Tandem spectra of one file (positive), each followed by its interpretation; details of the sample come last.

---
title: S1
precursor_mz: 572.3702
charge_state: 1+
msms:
  572.368: 71  # C28H56NNaO7P+ (precursor)
  514.297: 9
  513.294: 76  # C25H47NaO7P+ (loss of C3H9N)
  146.981: 4
  104.107: 100  # C5H14NO+
  86.097: 10  # C5H12N+
-> Ion C28H56NNaO7P+, likely [M+Na]+ of C28H56NO7P; structure open. Likely class: Glycerophospholipids. Confidence 0.98.

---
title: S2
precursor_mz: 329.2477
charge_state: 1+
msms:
  329.247: 100  # C22H33O2+ (precursor)
  215.178: 17  # C16H23+ (loss of C6H10O2)
  187.148: 20  # C14H19+ (loss of C8H14O2)
  175.147: 21  # C13H19+ (loss of C9H14O2)
  173.133: 23  # C13H17+ (loss of C9H16O2)
  161.133: 21  # C12H17+ (loss of C10H16O2)
  147.116: 34  # C11H15+ (loss of C11H18O2)
  145.101: 22  # C11H13+ (loss of C11H20O2)
  135.117: 25  # C10H15+ (loss of C12H18O2)
  133.101: 23  # C10H13+ (loss of C12H20O2)
  131.085: 26  # C10H11+ (loss of C12H22O2)
  121.101: 28  # C9H13+
  119.086: 23  # C9H11+
  109.101: 17  # C8H13+
  107.085: 25  # C8H11+
  105.070: 25  # C8H9+
  95.085: 29  # C7H11+
  93.070: 31  # C7H9+
  91.054: 23  # C7H7+
  81.070: 42  # C6H9+
  79.054: 18  # C6H7+
  67.055: 32  # C5H7+
-> Ion formula C22H33O2+; adduct and structure open. Likely class: Fatty Acyls. Confidence 1.00.

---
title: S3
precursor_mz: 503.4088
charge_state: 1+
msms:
  503.409: 37  # C32H55O4+ (precursor)
  485.395: 12
  485.362: 6
  467.386: 9
  407.319: 9
  397.272: 3
  393.303: 3
  375.313: 3
  371.292: 4
  359.291: 3
  357.276: 3
  247.240: 3
  245.154: 3
  163.149: 3
  161.132: 3
  135.117: 3
  121.101: 17  # C9H13+
  109.100: 6  # C8H13+
  97.103: 4
  95.086: 100  # C7H11+
  74.096: 4
  55.055: 4
-> Ion formula C32H55O4+; adduct and structure open. Confidence 0.98.

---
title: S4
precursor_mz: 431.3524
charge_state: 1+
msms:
  431.351: 31  # C28H47O3+ (precursor)
  413.338: 16
  221.117: 8  # C13H17O3+
  207.101: 24  # C12H15O3+
  203.107: 9  # C13H15O2+
  193.087: 11
  181.085: 7  # C10H13O3+
  179.106: 6  # C11H15O2+
  179.068: 6
  167.070: 100  # C9H11O3+
  165.091: 13  # C10H13O2+
  165.056: 6
  151.076: 13  # C9H11O2+
  137.059: 6  # C8H9O2+
  119.086: 10  # C9H11+
  97.101: 9  # C7H13+
  95.084: 7
  85.101: 14  # C6H13+
  81.071: 9  # C6H9+
  71.086: 19  # C5H11+
  57.070: 17  # C4H9+
  43.054: 6  # C3H7+
-> Ion formula C28H47O3+; adduct and structure open. Confidence 0.99.

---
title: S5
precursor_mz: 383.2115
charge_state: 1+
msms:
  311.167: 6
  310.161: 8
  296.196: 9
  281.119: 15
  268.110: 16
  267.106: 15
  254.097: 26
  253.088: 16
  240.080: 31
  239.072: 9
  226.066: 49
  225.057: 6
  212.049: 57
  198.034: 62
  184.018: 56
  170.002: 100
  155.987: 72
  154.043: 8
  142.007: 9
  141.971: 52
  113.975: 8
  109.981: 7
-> Unassigned.

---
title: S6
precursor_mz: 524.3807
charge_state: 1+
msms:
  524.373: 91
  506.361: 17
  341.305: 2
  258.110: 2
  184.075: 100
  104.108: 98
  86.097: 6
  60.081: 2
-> Not annotated.

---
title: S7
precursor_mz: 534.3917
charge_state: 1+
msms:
  534.390: 66  # C28H57NO6P+ (precursor)
  339.249: 3
  184.072: 6  # C5H15NO4P+
  105.109: 2
  104.107: 100  # C5H14NO+
  86.096: 4
-> Ion formula C28H57NO6P+; adduct and structure open. Likely class: Glycerophospholipids. Confidence 0.99.

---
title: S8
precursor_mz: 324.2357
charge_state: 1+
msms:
  324.236: 9  # C19H34NOS+ (precursor)
  186.094: 2
  179.179: 3
  146.063: 37  # C6H12NOS+ (loss of C13H22)
  123.117: 16  # C9H15+
  112.076: 100  # C6H10NO+
  109.101: 5  # C8H13+
  95.086: 4  # C7H11+
  83.086: 9  # C6H11+
  69.070: 9  # C5H9+
-> Ion formula probably C19H34NOS+. Confidence 0.51.

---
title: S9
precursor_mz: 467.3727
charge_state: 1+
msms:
  432.355: 8
  431.351: 100  # C28H47O3+ (loss of 2 H2O)
  414.344: 13
  413.340: 97  # C28H45O2+ (loss of 3 H2O)
  403.356: 32  # C27H47O2+ (loss of CH2O2 + H2O)
  395.331: 11  # C28H43O+ (loss of H8O4)
  389.341: 49  # C26H45O2+ (loss of C2H6O3)
  387.326: 6  # C26H43O2+ (loss of C2H8O3)
  385.347: 11  # C27H45O+ (loss of CH6O4)
  371.328: 12
  319.261: 8
  301.252: 6
  279.230: 8
  273.257: 8  # C20H33+ (loss of C8H18O5)
  265.218: 11
  263.199: 8
  175.148: 8  # C13H19+
  135.116: 7  # C10H15+
  119.086: 5  # C9H11+
  81.070: 6  # C6H9+
  71.086: 5  # C5H11+
  57.070: 13  # C4H9+
-> Ion formula C28H51O5+; adduct and structure open. Confidence 0.99.

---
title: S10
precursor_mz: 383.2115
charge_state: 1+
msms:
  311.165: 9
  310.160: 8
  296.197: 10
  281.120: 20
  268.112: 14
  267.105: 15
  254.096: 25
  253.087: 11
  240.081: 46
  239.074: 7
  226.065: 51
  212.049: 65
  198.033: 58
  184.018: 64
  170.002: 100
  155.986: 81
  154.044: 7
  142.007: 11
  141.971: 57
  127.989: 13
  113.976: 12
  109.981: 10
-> No annotation.

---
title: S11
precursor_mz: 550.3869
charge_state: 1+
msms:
  550.387: 100  # C28H57NO7P+ (precursor)
  533.378: 2
  532.375: 14  # C28H55NO6P+ (loss of H2O)
  258.110: 2
  184.074: 74  # C5H15NO4P+
  105.110: 2
  104.107: 77  # C5H14NO+
  86.096: 5  # C5H12N+
  60.081: 2
-> [M+H]+ of LPC 20:1, C28H56NO7P (rule-based lipid annotation).

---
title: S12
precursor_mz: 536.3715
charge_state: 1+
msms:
  536.370: 100  # C27H55NO7P+ (precursor)
  519.401: 4
  519.364: 3
  518.359: 18  # C27H53NO6P+ (loss of H2O)
  501.392: 5
  500.378: 2
  405.297: 2
  379.282: 3
  353.299: 7
  258.109: 4
  184.073: 100  # C5H15NO4P+
  180.111: 2
  166.062: 3
  123.117: 3
  104.107: 98  # C5H14NO+
  99.080: 2
  95.085: 3
  86.096: 10  # C5H12N+
  85.101: 2
  83.085: 3
  81.071: 3
  57.070: 2
-> lysophosphatidylcholine; LPC 19:1; C27H54NO7P; [M+H]+. Double-bond position and branching are not determined.

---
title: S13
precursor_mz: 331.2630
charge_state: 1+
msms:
  331.262: 97  # C22H35O2+ (precursor)
  175.149: 61  # C13H19+ (loss of C9H16O2)
  161.133: 38  # C12H17+ (loss of C10H18O2)
  149.132: 31  # C11H17+ (loss of C11H18O2)
  147.116: 37
  135.117: 40  # C10H15+ (loss of C12H20O2)
  133.101: 40  # C10H13+ (loss of C12H22O2)
  131.085: 29  # C10H11+
  121.101: 60  # C9H13+
  121.064: 25  # C8H9O+
  119.085: 57  # C9H11+
  109.101: 45  # C8H13+
  107.049: 35  # C7H7O+
  101.060: 34  # C5H9O2+
  95.086: 100  # C7H11+
  93.070: 43  # C7H9+
  91.054: 30  # C7H7+
  81.070: 89  # C6H9+
  71.085: 29  # C5H11+
  69.070: 45  # C5H9+
  67.054: 47  # C5H7+
  57.070: 38  # C4H9+
-> Ion formula C22H35O2+; adduct and structure open. Likely class: Fatty Acyls. Confidence 1.00.

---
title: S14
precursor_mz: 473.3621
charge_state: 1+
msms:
  473.362: 100  # C30H49O4+ (precursor)
  455.354: 11
  437.341: 19  # C30H45O2+ (loss of 2 H2O)
  427.358: 6  # C29H47O2+ (loss of CH2O2)
  419.334: 4
  413.337: 6
  353.250: 5
  251.201: 5  # C16H27O2+
  247.169: 5  # C16H23O2+
  215.180: 5  # C16H23+
  169.100: 4  # C13H13+
  145.102: 5  # C11H13+
  137.130: 4
  109.102: 8
  97.100: 4  # C7H13+
  95.086: 8  # C7H11+
  85.101: 4  # C6H13+
  85.065: 6  # C5H9O+
  83.085: 4  # C6H11+
  81.069: 7  # C6H9+
  69.069: 8  # C5H9+
  67.055: 7  # C5H7+
-> Ion formula C30H49O4+; adduct and structure open. Confidence 0.99.
Ranked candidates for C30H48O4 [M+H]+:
  3,4-Secocucurbita-4,24-diene-3,26-dioic acid, CC(=CCCC(C)C1CCC2(C)C3CCC(=C(C)C)C(CCC(=O)O)C3(C)CCC12C)C(=O)O (0.06)
  CC1C(O)CC2(C)CCC3(C)C(=CCC4C(C)(CC(=O)O)C(C(C)(C)C=O)CCC43C)C2C1C (0.04)
  something else (0.90)

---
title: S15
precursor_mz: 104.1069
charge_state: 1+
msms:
  104.107: 21  # C5H14NO+ (precursor)
  75.936: 4
  61.927: 2
  60.081: 100  # C3H10N+ (loss of C2H4O)
  59.073: 17
  58.066: 38  # C3H8N+ (loss of C2H6O)
  56.049: 3
  45.059: 16
  45.034: 53  # C2H5O+ (loss of C3H9N)
  44.050: 15  # C2H6N+ (loss of C3H8O)
-> Ion formula C5H14NO+; adduct and structure open. Likely class: Organonitrogen compounds. Confidence 1.00.

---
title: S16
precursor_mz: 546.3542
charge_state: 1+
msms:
  546.352: 52  # C26H54NNaO7P+ (precursor)
  488.282: 9
  487.279: 88  # C23H45NaO7P+ (loss of C3H9N)
  184.072: 3
  146.982: 6  # C2H5NaO4P+
  104.107: 100  # C5H14NO+
  86.096: 14  # C5H12N+
-> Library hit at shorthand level: LPC 18:0 | C26H54NO7P | [M+Na]+. Compound class: lysophosphatidylcholine. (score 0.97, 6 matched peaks).

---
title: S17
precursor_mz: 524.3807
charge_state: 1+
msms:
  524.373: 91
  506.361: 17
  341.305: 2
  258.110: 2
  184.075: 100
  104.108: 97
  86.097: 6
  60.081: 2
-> Not annotated.

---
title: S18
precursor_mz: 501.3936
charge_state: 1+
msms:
  501.393: 100  # C32H53O4+ (precursor)
  483.383: 23  # C32H51O3+ (loss of H2O)
  466.372: 6
  465.371: 31  # C32H49O2+ (loss of 2 H2O)
  405.299: 9  # C25H41O4+ (loss of C7H12)
  403.286: 6
  393.300: 11  # C24H41O4+ (loss of C8H12)
  371.295: 7  # C25H39O2+ (loss of C7H14O2)
  357.278: 9  # C24H37O2+ (loss of C8H16O2)
  355.263: 6  # C24H35O2+ (loss of C8H18O2)
  277.178: 6
  249.184: 6  # C16H25O2+
  231.210: 8  # C17H27+
  205.195: 7  # C15H25+
  191.179: 7  # C14H23+
  149.131: 8
  123.116: 10  # C9H15+
  121.102: 13  # C9H13+
  109.100: 17  # C8H13+
  107.084: 9
  95.086: 42  # C7H11+
  57.070: 7  # C4H9+
-> Ion formula C32H53O4+; adduct and structure open. Confidence 0.97.

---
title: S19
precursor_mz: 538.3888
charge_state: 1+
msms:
  538.386: 100  # C27H57NO7P+ (precursor)
  520.376: 14  # C27H55NO6P+ (loss of H2O)
  503.407: 2
  502.398: 4
  355.318: 3
  279.230: 2
  258.110: 2
  223.169: 2
  185.075: 4
  184.073: 89  # C5H15NO4P+
  124.999: 2
  111.044: 2
  105.111: 2
  104.107: 96  # C5H14NO+
  97.099: 2
  95.086: 3
  86.097: 6  # C5H12N+
  60.081: 2
-> Fragments are those of a lysophosphatidylcholine. Mass fits LPC 19:0, C27H56NO7P, as [M+H]+.

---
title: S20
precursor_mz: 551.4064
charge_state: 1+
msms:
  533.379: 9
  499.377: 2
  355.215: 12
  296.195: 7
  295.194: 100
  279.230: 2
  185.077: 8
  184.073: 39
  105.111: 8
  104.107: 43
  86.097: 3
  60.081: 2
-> No confident match or formula.

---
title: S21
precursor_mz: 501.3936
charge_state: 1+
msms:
  501.392: 100  # C32H53O4+ (precursor)
  483.382: 19  # C32H51O3+ (loss of H2O)
  465.372: 28  # C32H49O2+ (loss of 2 H2O)
  447.359: 4
  431.315: 5  # C27H43O4+ (loss of C5H10)
  405.300: 5  # C25H41O4+ (loss of C7H12)
  393.298: 6
  377.269: 5  # C23H37O4+ (loss of C9H16)
  371.294: 5  # C25H39O2+ (loss of C7H14O2)
  357.277: 6
  355.262: 5  # C24H35O2+ (loss of C8H18O2)
  245.226: 6  # C18H29+
  231.210: 4  # C17H27+
  177.165: 6
  123.116: 6  # C9H15+
  121.100: 4  # C9H13+
  109.101: 10  # C8H13+
  97.100: 9  # C7H13+
  95.086: 35  # C7H11+
  81.070: 8  # C6H9+
  67.055: 7  # C5H7+
  55.055: 5  # C4H7+
-> Ion formula C32H53O4+; adduct and structure open. Confidence 0.97.

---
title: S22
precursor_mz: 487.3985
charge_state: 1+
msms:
  281.247: 52  # C18H33O2+
  263.238: 42  # C18H31O+
  245.226: 44  # C18H29+
  179.142: 20  # C12H19O+
  175.148: 18  # C13H19+
  171.138: 64  # C10H19O2+
  165.126: 13
  153.127: 100  # C10H17O+
  141.127: 14  # C9H17O+
  135.116: 43
  133.102: 12  # C10H13+
  125.131: 13
  123.115: 14
  111.117: 31  # C8H15+
  109.101: 15  # C8H13+
  97.101: 39  # C7H13+
  95.085: 32  # C7H11+
  83.085: 36  # C6H11+
  81.070: 19  # C6H9+
  71.086: 21  # C5H11+
  69.070: 22  # C5H9+
  57.070: 21  # C4H9+
-> Ion C28H55O6+, likely [M+H]+ of C28H54O6; structure open. Likely class: Fatty Acyls. Confidence 0.98.
Ranked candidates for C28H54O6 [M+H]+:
  CCCCCCCCC(O)C(CCCCCCCC(=O)O)OC(=O)CC(C)CCCC(C)(C)O (0.14)
  CCCCCCCCC(OC(=O)CC(C)CCCC(C)(C)O)C(O)CCCCCCCC(=O)O (0.08)
  something else (0.78)

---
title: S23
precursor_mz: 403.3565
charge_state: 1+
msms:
  403.355: 100  # C27H47O2+ (precursor)
  333.282: 10
  319.264: 11  # C21H35O2+ (loss of C6H12)
  261.257: 15  # C19H33+ (loss of C8H14O2)
  199.148: 13  # C15H19+
  175.148: 19  # C13H19+
  163.147: 10  # C12H19+
  149.132: 21  # C11H17+
  123.116: 20  # C9H15+
  121.100: 20  # C9H13+
  119.085: 13  # C9H11+
  109.101: 16  # C8H13+
  107.086: 12  # C8H11+
  97.101: 21  # C7H13+
  95.086: 29  # C7H11+
  93.069: 14  # C7H9+
  83.086: 24  # C6H11+
  81.069: 26  # C6H9+
  71.086: 12  # C5H11+
  69.069: 24  # C5H9+
  67.055: 15  # C5H7+
  57.069: 14  # C4H9+
-> Ion formula C27H47O2+; adduct and structure open. Confidence 1.00.

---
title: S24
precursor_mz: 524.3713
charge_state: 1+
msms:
  524.370: 17  # C26H55NO7P+ (precursor)
  506.360: 3
  184.073: 100  # C5H15NO4P+
  104.107: 15  # C5H14NO+
  86.096: 4
-> LPC 18:0, C26H54NO7P, [M+H]+; lysophosphatidylcholine by its class-specific fragments.

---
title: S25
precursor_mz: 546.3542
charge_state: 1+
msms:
  546.353: 57  # C26H54NNaO7P+ (precursor)
  488.282: 7
  487.280: 88  # C23H45NaO7P+ (loss of C3H9N)
  341.305: 2  # C21H41O3+
  146.982: 5  # C2H5NaO4P+
  104.107: 100  # C5H14NO+
  86.097: 11  # C5H12N+
-> LPC 18:0, C26H54NO7P, [M+Na]+ (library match). The spectrum gives chain length, not branching or attachment site. Belongs to lysophosphatidylcholine. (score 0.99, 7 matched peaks).

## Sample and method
Species: Homo sapiens
Instrument: 6545 Q-TOF LC/MS
Dose: 05 uL injection
Project: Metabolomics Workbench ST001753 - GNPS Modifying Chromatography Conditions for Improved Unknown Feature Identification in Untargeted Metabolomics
Keywords: GNPS
